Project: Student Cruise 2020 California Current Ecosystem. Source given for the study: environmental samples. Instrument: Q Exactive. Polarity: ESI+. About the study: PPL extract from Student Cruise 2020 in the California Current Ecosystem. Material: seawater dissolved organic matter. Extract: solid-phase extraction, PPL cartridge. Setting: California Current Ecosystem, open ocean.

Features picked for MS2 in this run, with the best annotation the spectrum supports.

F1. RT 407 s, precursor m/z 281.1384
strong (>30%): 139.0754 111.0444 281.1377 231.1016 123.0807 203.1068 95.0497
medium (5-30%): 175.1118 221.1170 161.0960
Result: Ion formula C15H21O5+; adduct and structure open. Another ion of the same compound would help confirm this. (p = 0.95).
Peak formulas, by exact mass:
- 281.1377: C15H21O5+ precursor
- 231.1016: C14H15O3+
- 203.1068: C13H15O2+
- 175.1118: C12H15O+
- 161.0960: C11H13O+
- 139.0754: C8H11O2+
- 111.0444: C6H7O2+
- 95.0497: C6H7O+

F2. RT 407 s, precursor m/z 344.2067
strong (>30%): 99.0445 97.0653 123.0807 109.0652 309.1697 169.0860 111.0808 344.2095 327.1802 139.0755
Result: Likely formula C17H26O6 ([M+NH4]+, ion C17H30NO6+). (p = 0.90).
Peak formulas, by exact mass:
- 344.2095: C17H30NO6+ precursor
- 169.0860: C9H13O3+
- 139.0755: C8H11O2+
- 111.0808: C7H11O+
- 109.0652: C7H9O+
- 99.0445: C5H7O2+
- 97.0653: C6H9O+

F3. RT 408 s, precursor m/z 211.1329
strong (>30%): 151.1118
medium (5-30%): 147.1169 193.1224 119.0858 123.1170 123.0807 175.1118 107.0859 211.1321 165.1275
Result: Likely formula C12H18O3 ([M+H]+, ion C12H19O3+). (p = 0.90).
Peak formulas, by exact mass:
- 211.1321: C12H19O3+ precursor
- 193.1224: C12H17O2+
- 175.1118: C12H15O+
- 165.1275: C11H17O+
- 151.1118: C10H15O+
- 147.1169: C11H15+
- 123.1170: C9H15+
- 119.0858: C9H11+
- 107.0859: C8H11+
Possible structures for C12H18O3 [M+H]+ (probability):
- Jasmonic acid, CCC=CCC1C(=O)CCC1CC(=O)O, p=0.21
- CCCc1oc(CCC(=O)O)c(C)c1C (in silico), p=0.09
- not listed, p=0.70

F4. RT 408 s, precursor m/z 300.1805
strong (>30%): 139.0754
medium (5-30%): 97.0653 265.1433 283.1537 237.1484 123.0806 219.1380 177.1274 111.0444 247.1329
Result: Likely formula C15H22O5 ([M+NH4]+, ion C15H26NO5+). (p = 0.99).
Peak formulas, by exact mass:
- 247.1329: C15H19O3+
- 237.1484: C14H21O3+
- 219.1380: C14H19O2+
- 177.1274: C12H17O+
- 139.0754: C8H11O2+
- 111.0444: C6H7O2+
- 97.0653: C6H9O+

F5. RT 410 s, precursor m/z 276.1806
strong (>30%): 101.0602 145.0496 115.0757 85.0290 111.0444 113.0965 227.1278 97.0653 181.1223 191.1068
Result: Likely formula C13H22O5 ([M+NH4]+, ion C13H26NO5+). (p = 0.98).
Peak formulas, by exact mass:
- 227.1278: C12H19O4+
- 191.1068: C12H15O2+
- 181.1223: C11H17O2+
- 145.0496: C6H9O4+
- 115.0757: C6H11O2+
- 113.0965: C7H13O+
- 111.0444: C6H7O2+
- 101.0602: C5H9O2+
- 97.0653: C6H9O+
- 85.0290: C4H5O2+

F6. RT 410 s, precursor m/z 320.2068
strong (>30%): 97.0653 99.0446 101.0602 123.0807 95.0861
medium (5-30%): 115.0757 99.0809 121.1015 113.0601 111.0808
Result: Likely formula C15H26O6 ([M+NH4]+, ion C15H30NO6+). (p = 0.90).
Peak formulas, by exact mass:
- 115.0757: C6H11O2+
- 113.0601: C6H9O2+
- 111.0808: C7H11O+
- 101.0602: C5H9O2+
- 99.0809: C6H11O+
- 99.0446: C5H7O2+
- 97.0653: C6H9O+
- 95.0861: C7H11+
Possible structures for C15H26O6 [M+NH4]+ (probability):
- CC1(C)OCC(C2OC(C)(C)OC2C2COC(C)(C)O2)O1, p=0.22
- CC1(C)OCC(C2OC(C)(C)OC3COC(C)(C)OC32)O1, p=0.04
- not listed, p=0.74

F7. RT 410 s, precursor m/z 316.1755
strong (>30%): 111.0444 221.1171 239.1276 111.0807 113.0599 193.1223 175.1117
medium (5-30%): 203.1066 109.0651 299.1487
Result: Likely formula C15H22O6 ([M+NH4]+, ion C15H26NO6+). (p = 0.99).
Peak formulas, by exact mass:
- 221.1171: C13H17O3+
- 203.1066: C13H15O2+
- 193.1223: C12H17O2+
- 175.1117: C12H15O+
- 113.0599: C6H9O2+
- 111.0807: C7H11O+
- 111.0444: C6H7O2+
- 109.0651: C7H9O+

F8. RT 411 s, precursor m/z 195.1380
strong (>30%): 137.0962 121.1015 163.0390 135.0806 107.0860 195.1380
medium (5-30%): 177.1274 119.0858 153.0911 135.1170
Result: Ion formula C12H19O2+; adduct and structure open. (p = 1.00).
Peak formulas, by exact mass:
- 195.1380: C12H19O2+ precursor
- 177.1274: C12H17O+
- 153.0911: C9H13O2+
- 135.1170: C10H15+
- 135.0806: C9H11O+
- 119.0858: C9H11+
- 107.0860: C8H11+

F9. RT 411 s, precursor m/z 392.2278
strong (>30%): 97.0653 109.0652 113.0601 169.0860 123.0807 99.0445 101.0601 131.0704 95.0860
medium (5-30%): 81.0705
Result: Likely formula C18H30O8 ([M+NH4]+, ion C18H34NO8+). (p = 0.94).
Peak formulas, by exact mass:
- 169.0860: C9H13O3+
- 131.0704: C6H11O3+
- 113.0601: C6H9O2+
- 109.0652: C7H9O+
- 101.0601: C5H9O2+
- 99.0445: C5H7O2+
- 97.0653: C6H9O+
- 95.0860: C7H11+
- 81.0705: C6H9+
Possible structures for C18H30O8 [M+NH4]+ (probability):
- CC(OCC1CO1)C(OCC1CO1)C(OCC1CO1)C(C)OCC1CO1, p=0.07
- C(OCC(COCC1CO1)C(COCC1CO1)COCC1CO1)C1CO1, p=0.04
- not listed, p=0.89

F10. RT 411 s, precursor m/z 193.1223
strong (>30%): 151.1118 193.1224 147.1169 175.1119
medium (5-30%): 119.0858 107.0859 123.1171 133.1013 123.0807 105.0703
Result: Ion formula C12H17O2+; adduct and structure open. (p = 1.00).
Peak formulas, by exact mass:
- 193.1224: C12H17O2+ precursor
- 175.1119: C12H15O+
- 151.1118: C10H15O+
- 147.1169: C11H15+
- 133.1013: C10H13+
- 123.1171: C9H15+
- 119.0858: C9H11+
- 107.0859: C8H11+
- 105.0703: C8H9+

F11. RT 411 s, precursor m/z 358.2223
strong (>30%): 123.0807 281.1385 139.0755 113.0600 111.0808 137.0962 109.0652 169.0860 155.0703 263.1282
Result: Likely formula C18H28O6 ([M+NH4]+, ion C18H32NO6+). (p = 0.93).
Peak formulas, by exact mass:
- 281.1385: C15H21O5+
- 263.1282: C15H19O4+
- 169.0860: C9H13O3+
- 155.0703: C8H11O3+
- 139.0755: C8H11O2+
- 113.0600: C6H9O2+
- 111.0808: C7H11O+
- 109.0652: C7H9O+

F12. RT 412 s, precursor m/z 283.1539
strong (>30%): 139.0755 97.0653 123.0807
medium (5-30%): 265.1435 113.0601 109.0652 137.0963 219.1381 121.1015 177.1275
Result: Ion formula C15H23O5+; adduct and structure open. (p = 1.00).
Peak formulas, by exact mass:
- 265.1435: C15H21O4+
- 219.1381: C14H19O2+
- 177.1275: C12H17O+
- 139.0755: C8H11O2+
- 113.0601: C6H9O2+
- 109.0652: C7H9O+
- 97.0653: C6H9O+

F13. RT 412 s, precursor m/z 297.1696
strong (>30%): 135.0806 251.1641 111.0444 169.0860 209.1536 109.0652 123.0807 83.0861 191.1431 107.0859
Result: Ion formula C16H25O5+; adduct and structure open. (p = 0.99).
Peak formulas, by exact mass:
- 251.1641: C15H23O3+
- 209.1536: C13H21O2+
- 191.1431: C13H19O+
- 169.0860: C9H13O3+
- 135.0806: C9H11O+
- 111.0444: C6H7O2+
- 109.0652: C7H9O+
- 107.0859: C8H11+
- 83.0861: C6H11+

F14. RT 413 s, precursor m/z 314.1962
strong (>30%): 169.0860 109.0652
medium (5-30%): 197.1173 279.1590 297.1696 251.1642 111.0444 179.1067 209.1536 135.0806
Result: Likely formula C16H24O5 ([M+NH4]+, ion C16H28NO5+). (p = 0.98).
Peak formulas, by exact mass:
- 251.1642: C15H23O3+
- 209.1536: C13H21O2+
- 197.1173: C11H17O3+
- 179.1067: C11H15O2+
- 169.0860: C9H13O3+
- 135.0806: C9H11O+
- 111.0444: C6H7O2+
- 109.0652: C7H9O+

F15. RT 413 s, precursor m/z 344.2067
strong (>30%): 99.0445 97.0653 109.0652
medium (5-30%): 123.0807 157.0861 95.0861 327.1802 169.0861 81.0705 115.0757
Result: Likely formula C17H26O6 ([M+NH4]+, ion C17H30NO6+). (p = 0.89).
Peak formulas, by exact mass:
- 169.0861: C9H13O3+
- 157.0861: C8H13O3+
- 115.0757: C6H11O2+
- 109.0652: C7H9O+
- 99.0445: C5H7O2+
- 97.0653: C6H9O+
- 95.0861: C7H11+
- 81.0705: C6H9+

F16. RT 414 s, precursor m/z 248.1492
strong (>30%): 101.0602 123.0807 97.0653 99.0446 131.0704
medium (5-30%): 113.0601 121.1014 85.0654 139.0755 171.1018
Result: Likely formula C11H18O5 ([M+NH4]+, ion C11H22NO5+). (p = 0.85).
Peak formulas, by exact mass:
- 171.1018: C9H15O3+
- 139.0755: C8H11O2+
- 131.0704: C6H11O3+
- 113.0601: C6H9O2+
- 101.0602: C5H9O2+
- 99.0446: C5H7O2+
- 97.0653: C6H9O+
- 85.0654: C5H9O+

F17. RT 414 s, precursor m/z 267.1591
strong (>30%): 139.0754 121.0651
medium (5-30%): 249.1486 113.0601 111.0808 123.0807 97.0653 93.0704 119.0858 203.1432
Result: Ion formula C15H23O4+; adduct and structure open. (p = 1.00).
Peak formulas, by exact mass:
- 249.1486: C15H21O3+
- 203.1432: C14H19O+
- 139.0754: C8H11O2+
- 121.0651: C8H9O+
- 119.0858: C9H11+
- 113.0601: C6H9O2+
- 111.0808: C7H11O+
- 97.0653: C6H9O+
- 93.0704: C7H9+

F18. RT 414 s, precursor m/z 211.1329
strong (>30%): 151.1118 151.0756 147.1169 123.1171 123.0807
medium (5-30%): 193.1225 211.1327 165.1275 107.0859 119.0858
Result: Ion formula C12H19O3+; adduct and structure open. (p = 1.00).
Peak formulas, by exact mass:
- 211.1327: C12H19O3+ precursor
- 193.1225: C12H17O2+
- 165.1275: C11H17O+
- 151.1118: C10H15O+
- 151.0756: C9H11O2+
- 147.1169: C11H15+
- 123.1171: C9H15+
- 119.0858: C9H11+
- 107.0859: C8H11+

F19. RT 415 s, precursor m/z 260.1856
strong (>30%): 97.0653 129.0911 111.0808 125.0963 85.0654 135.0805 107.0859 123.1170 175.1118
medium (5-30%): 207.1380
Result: Likely formula C13H22O4 ([M+NH4]+, ion C13H26NO4+). (p = 0.96).
Peak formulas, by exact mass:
- 207.1380: C13H19O2+
- 175.1118: C12H15O+
- 135.0805: C9H11O+
- 129.0911: C7H13O2+
- 125.0963: C8H13O+
- 123.1170: C9H15+
- 111.0808: C7H11O+
- 107.0859: C8H11+
- 97.0653: C6H9O+
- 85.0654: C5H9O+

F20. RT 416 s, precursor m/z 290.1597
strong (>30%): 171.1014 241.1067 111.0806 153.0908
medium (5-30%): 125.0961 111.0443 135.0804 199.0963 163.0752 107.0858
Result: Likely formula C13H20O6 ([M+NH4]+, ion C13H24NO6+). (p = 1.00).
Peak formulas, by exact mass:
- 199.0963: C10H15O4+
- 171.1014: C9H15O3+
- 163.0752: C10H11O2+
- 153.0908: C9H13O2+
- 135.0804: C9H11O+
- 125.0961: C8H13O+
- 111.0806: C7H11O+
- 111.0443: C6H7O2+
- 107.0858: C8H11+

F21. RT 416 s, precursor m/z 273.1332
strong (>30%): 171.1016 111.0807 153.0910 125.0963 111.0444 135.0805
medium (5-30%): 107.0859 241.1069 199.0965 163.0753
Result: Likely formula C13H20O6 ([M+H]+, ion C13H21O6+). (p = 0.93).
Peak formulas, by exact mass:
- 241.1069: C12H17O5+
- 199.0965: C10H15O4+
- 171.1016: C9H15O3+
- 163.0753: C10H11O2+
- 153.0910: C9H13O2+
- 135.0805: C9H11O+
- 125.0963: C8H13O+
- 111.0807: C7H11O+
- 111.0444: C6H7O2+
- 107.0859: C8H11+

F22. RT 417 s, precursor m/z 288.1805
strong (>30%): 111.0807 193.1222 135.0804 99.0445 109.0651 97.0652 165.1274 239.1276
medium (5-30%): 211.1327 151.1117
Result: Likely formula C14H22O5 ([M+NH4]+, ion C14H26NO5+). (p = 0.97).
Peak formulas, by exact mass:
- 211.1327: C12H19O3+
- 193.1222: C12H17O2+
- 165.1274: C11H17O+
- 151.1117: C10H15O+
- 135.0804: C9H11O+
- 111.0807: C7H11O+
- 109.0651: C7H9O+
- 99.0445: C5H7O2+
- 97.0652: C6H9O+

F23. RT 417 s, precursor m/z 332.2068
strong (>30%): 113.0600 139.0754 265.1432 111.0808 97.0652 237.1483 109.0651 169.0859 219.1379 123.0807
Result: Likely formula C16H26O6 ([M+NH4]+, ion C16H30NO6+). (p = 0.98).
Peak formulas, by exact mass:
- 219.1379: C14H19O2+
- 169.0859: C9H13O3+
- 139.0754: C8H11O2+
- 113.0600: C6H9O2+
- 111.0808: C7H11O+
- 109.0651: C7H9O+
- 97.0652: C6H9O+

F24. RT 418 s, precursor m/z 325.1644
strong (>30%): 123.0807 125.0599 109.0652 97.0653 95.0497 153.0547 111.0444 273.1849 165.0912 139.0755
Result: Ion formula C17H25O6+; adduct and structure open. (p = 0.96).
Peak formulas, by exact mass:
- 165.0912: C10H13O2+
- 153.0547: C8H9O3+
- 139.0755: C8H11O2+
- 125.0599: C7H9O2+
- 111.0444: C6H7O2+
- 109.0652: C7H9O+
- 97.0653: C6H9O+
- 95.0497: C6H7O+

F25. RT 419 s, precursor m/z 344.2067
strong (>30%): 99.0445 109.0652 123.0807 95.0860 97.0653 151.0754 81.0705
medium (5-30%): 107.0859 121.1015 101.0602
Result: Likely formula C17H26O6 ([M+NH4]+, ion C17H30NO6+). (p = 0.89).
Peak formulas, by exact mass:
- 151.0754: C9H11O2+
- 109.0652: C7H9O+
- 107.0859: C8H11+
- 101.0602: C5H9O2+
- 99.0445: C5H7O2+
- 97.0653: C6H9O+
- 95.0860: C7H11+
- 81.0705: C6H9+

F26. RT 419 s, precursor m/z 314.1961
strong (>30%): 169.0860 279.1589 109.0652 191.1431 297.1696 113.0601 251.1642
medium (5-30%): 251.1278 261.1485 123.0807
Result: Likely formula C16H24O5 ([M+NH4]+, ion C16H28NO5+). (p = 0.97).
Peak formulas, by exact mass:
- 261.1485: C16H21O3+
- 251.1642: C15H23O3+
- 251.1278: C14H19O4+
- 191.1431: C13H19O+
- 169.0860: C9H13O3+
- 113.0601: C6H9O2+
- 109.0652: C7H9O+

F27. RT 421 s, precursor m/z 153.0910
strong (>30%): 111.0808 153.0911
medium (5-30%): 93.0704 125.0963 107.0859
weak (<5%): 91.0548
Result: Ion formula C9H13O2+; adduct and structure open. (p = 1.00).
Peak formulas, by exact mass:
- 153.0911: C9H13O2+ precursor
- 125.0963: C8H13O+
- 111.0808: C7H11O+
- 107.0859: C8H11+
- 93.0704: C7H9+
- 91.0548: C7H7+

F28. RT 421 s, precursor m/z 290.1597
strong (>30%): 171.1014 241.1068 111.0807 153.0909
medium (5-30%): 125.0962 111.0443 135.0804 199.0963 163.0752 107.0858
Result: Likely formula C13H20O6 ([M+NH4]+, ion C13H24NO6+). (p = 1.00).
Peak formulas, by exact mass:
- 199.0963: C10H15O4+
- 171.1014: C9H15O3+
- 163.0752: C10H11O2+
- 153.0909: C9H13O2+
- 135.0804: C9H11O+
- 125.0962: C8H13O+
- 111.0807: C7H11O+
- 111.0443: C6H7O2+
- 107.0858: C8H11+

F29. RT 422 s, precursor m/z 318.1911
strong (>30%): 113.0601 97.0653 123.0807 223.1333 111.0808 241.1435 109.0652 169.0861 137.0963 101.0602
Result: Ion formula C15H28NO6+; adduct and structure open. (p = 0.97).
Peak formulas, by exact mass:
- 241.1435: C13H21O4+
- 223.1333: C13H19O3+
- 169.0861: C9H13O3+
- 113.0601: C6H9O2+
- 111.0808: C7H11O+
- 109.0652: C7H9O+
- 101.0602: C5H9O2+
- 97.0653: C6H9O+

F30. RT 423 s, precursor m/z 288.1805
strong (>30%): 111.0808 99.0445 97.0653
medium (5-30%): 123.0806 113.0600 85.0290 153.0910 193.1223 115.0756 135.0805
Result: Ion formula C14H26NO5+; adduct and structure open. (p = 0.96).
Peak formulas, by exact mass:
- 193.1223: C12H17O2+
- 153.0910: C9H13O2+
- 135.0805: C9H11O+
- 115.0756: C6H11O2+
- 113.0600: C6H9O2+
- 111.0808: C7H11O+
- 99.0445: C5H7O2+
- 97.0653: C6H9O+
- 85.0290: C4H5O2+

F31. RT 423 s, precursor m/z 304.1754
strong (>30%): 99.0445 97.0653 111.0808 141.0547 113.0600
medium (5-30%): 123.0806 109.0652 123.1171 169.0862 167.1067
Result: Ion formula C14H26NO6+; adduct and structure open. (p = 1.00).
Peak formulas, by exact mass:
- 169.0862: C9H13O3+
- 167.1067: C10H15O2+
- 141.0547: C7H9O3+
- 123.1171: C9H15+
- 113.0600: C6H9O2+
- 111.0808: C7H11O+
- 109.0652: C7H9O+
- 99.0445: C5H7O2+
- 97.0653: C6H9O+

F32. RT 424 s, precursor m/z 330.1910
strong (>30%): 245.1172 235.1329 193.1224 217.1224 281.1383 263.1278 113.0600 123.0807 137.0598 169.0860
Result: Likely formula C16H24O6 ([M+NH4]+, ion C16H28NO6+). (p = 0.98).
Peak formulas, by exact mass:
- 263.1278: C15H19O4+
- 245.1172: C15H17O3+
- 235.1329: C14H19O3+
- 217.1224: C14H17O2+
- 193.1224: C12H17O2+
- 169.0860: C9H13O3+
- 137.0598: C8H9O2+
- 113.0600: C6H9O2+

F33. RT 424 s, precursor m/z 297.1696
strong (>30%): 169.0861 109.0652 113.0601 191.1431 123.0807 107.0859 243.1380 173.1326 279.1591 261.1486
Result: Ion formula C16H25O5+; adduct and structure open. (p = 0.96).
Peak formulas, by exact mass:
- 279.1591: C16H23O4+
- 261.1486: C16H21O3+
- 243.1380: C16H19O2+
- 191.1431: C13H19O+
- 173.1326: C13H17+
- 169.0861: C9H13O3+
- 113.0601: C6H9O2+
- 109.0652: C7H9O+
- 107.0859: C8H11+

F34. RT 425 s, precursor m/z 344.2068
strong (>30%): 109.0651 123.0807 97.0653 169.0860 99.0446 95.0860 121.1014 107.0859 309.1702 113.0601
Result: Likely formula C17H26O6 ([M+NH4]+, ion C17H30NO6+). (p = 0.85).
Peak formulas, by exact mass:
- 309.1702: C17H25O5+
- 169.0860: C9H13O3+
- 113.0601: C6H9O2+
- 109.0651: C7H9O+
- 107.0859: C8H11+
- 99.0446: C5H7O2+
- 97.0653: C6H9O+
- 95.0860: C7H11+

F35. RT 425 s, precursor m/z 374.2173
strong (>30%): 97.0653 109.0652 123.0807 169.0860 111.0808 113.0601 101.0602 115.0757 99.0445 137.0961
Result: Ion formula C18H32NO7+; adduct and structure open. (p = 0.93).
Peak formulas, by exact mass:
- 169.0860: C9H13O3+
- 115.0757: C6H11O2+
- 113.0601: C6H9O2+
- 111.0808: C7H11O+
- 109.0652: C7H9O+
- 101.0602: C5H9O2+
- 99.0445: C5H7O2+
- 97.0653: C6H9O+

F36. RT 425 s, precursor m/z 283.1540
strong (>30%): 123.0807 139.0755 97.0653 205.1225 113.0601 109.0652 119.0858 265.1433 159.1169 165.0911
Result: Ion formula C15H23O5+; adduct and structure open. (p = 1.00).
Peak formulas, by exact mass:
- 205.1225: C13H17O2+
- 165.0911: C10H13O2+
- 159.1169: C12H15+
- 139.0755: C8H11O2+
- 119.0858: C9H11+
- 113.0601: C6H9O2+
- 109.0652: C7H9O+
- 97.0653: C6H9O+

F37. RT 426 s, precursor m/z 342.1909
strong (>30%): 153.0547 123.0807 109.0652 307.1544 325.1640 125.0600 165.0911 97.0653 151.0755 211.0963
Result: Likely formula C17H24O6 ([M+NH4]+, ion C17H28NO6+). (p = 0.98).
Peak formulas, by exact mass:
- 307.1544: C17H23O5+
- 211.0963: C11H15O4+
- 165.0911: C10H13O2+
- 153.0547: C8H9O3+
- 151.0755: C9H11O2+
- 125.0600: C7H9O2+
- 109.0652: C7H9O+
- 97.0653: C6H9O+
Possible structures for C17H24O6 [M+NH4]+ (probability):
- 1,9-bis(5-oxooxolan-2-yl)nonane-3,7-dione, O=C(CCCC(=O)CCC1CCC(=O)O1)CCC1CCC(=O)O1, p=0.06
- 1,11-bis(4-oxooxetan-2-yl)undecane-4,8-dione, O=C(CCCC(=O)CCCC1CC(=O)O1)CCCC1CC(=O)O1, p=0.04
- 1-(6-oxooxan-3-yl)-8-(5-oxooxolan-3-yl)octane-3,6-dione, O=C(CCC(=O)CCC1COC(=O)C1)CCC1CCC(=O)OC1, p=0.03
- 1,9-bis(5-oxooxolan-3-yl)nonane-3,7-dione, O=C(CCCC(=O)CCC1COC(=O)C1)CCC1COC(=O)C1, p=0.03
- not listed, p=0.84

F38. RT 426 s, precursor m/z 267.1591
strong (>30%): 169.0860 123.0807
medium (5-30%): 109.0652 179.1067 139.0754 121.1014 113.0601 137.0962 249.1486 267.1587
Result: Ion formula C15H23O4+; adduct and structure open. (p = 1.00).
Peak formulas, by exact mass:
- 267.1587: C15H23O4+ precursor
- 249.1486: C15H21O3+
- 179.1067: C11H15O2+
- 169.0860: C9H13O3+
- 139.0754: C8H11O2+
- 113.0601: C6H9O2+
- 109.0652: C7H9O+
